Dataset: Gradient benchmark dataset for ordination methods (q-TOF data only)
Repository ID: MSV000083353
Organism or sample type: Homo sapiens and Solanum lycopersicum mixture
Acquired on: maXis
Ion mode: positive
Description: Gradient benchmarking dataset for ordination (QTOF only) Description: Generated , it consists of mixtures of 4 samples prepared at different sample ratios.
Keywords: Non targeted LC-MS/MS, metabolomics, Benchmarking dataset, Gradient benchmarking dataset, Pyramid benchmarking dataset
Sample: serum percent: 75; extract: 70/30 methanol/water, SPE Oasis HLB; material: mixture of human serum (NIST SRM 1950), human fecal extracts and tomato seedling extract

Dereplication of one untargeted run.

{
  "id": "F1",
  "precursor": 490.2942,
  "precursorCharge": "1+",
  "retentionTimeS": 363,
  "msms": {"104.106": [49.7, "C5H14NO+"], "144.083": 8.3, "146.979": 26.0, "178.045": 9.6, "179.056": 5.8, "184.072": 39.5, "196.063": 24.3, "269.030": 8.2, "285.240": 21.4, "286.250": 6.9, "431.214": [100.0, "C19H37NaO7P+ (C3H9N lost)"], "432.219": 11.3, "472.313": 9.5, "490.290": [13.2, "precursor"]}
}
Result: [M+Na]+ of C22H46NO7P. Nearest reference: LPC 14:0; the fit is partial.

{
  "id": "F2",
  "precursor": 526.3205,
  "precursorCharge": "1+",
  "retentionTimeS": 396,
  "msms": {"145.102": [34.1, "C11H13+"], "149.131": 16.0, "163.146": 7.3, "199.147": [14.4, "C15H19+"], "201.161": 9.0, "213.164": [10.7, "C16H21+"], "215.182": [12.1, "C13H27S+"], "227.179": [11.2, "C17H23+"], "309.258": [100.0, "C23H33+"], "310.258": 19.7, "319.239": 12.1, "337.253": 24.4, "355.264": [31.0, "C24H35O2+"], "356.265": 11.0}
}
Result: Formula C28H47NO6S ([M+H]+), rings plus double bonds: 6. No structure assigned.

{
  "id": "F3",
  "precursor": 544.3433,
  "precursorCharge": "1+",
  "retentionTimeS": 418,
  "msms": {"86.097": 2.7, "104.107": [16.6, "C5H14NO+"], "124.999": [5.7, "C2H6O4P+"], "184.073": [100.0, "C5H15NO4P+"], "185.076": 6.0, "258.110": 2.4, "483.248": 3.3, "526.329": 3.1, "544.339": [10.4, "precursor"]}
}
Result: Level 3: LPC 20:4 | C28H50NO7P | [M+H]+.

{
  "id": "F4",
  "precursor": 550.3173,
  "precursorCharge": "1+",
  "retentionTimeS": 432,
  "msms": {"123.082": 1.7, "184.074": [2.2, "C12H10NO+"], "237.095": 1.2, "293.177": 1.1, "492.316": 1.3, "493.313": 1.7, "504.285": 1.3, "514.297": 1.6, "522.284": [1.2, "C29H41NNaO6+ (C2H4 lost)"], "532.302": [27.0, "C31H43NNaO5+ (H2O lost)"], "533.314": 6.3, "534.308": 2.6, "548.261": 2.5, "550.312": [100.0, "precursor"]}
}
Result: C31H45NNaO6+; most likely C31H45NO6 as [M+Na]+. No structure assigned. (p = 0.94).
Chance of each structure for C31H45NO6 [M+Na]+: CC(CCC(=O)Nc1ccc(O)c(C(=O)O)c1)C1CCC2C3C(O)CC4CC(O)CCC4(C)C3CCC12C: 0.11; CC(CCC(=O)Nc1ccc(O)c(C(=O)O)c1)C1CCC2C3CCC4CC(O)CCC4(C)C3CC(O)C12C (in silico): 0.11; CC(CCC(=O)c1ccc(O)c(C(=O)O)c1N)C1CCC2C3C(O)CC4CC(O)CCC4(C)C3CCC12C: 0.03; none of these: 0.75

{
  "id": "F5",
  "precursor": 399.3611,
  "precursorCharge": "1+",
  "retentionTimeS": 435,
  "msms": {"115.963": 14.5, "116.980": 7.3, "133.975": 7.7, "135.968": 8.1, "153.018": 6.0, "247.931": 6.2, "296.295": [100.0, "C19H38NO+"], "297.297": 21.4, "329.962": 6.2, "331.952": 6.7, "339.225": 12.3, "353.965": 11.2, "395.970": 8.3, "397.290": 7.1}
}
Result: C23H47N2O3+; most likely C23H46N2O3 as [M+H]+. No structure assigned. (p = 0.92).
Chance of each structure for C23H46N2O3 [M+H]+: pendecamaine, CCCCCCCCCCCCCCCC(=O)NCCC[N+](C)(C)CC(=O)[O-]: 0.47; none of these: 0.53
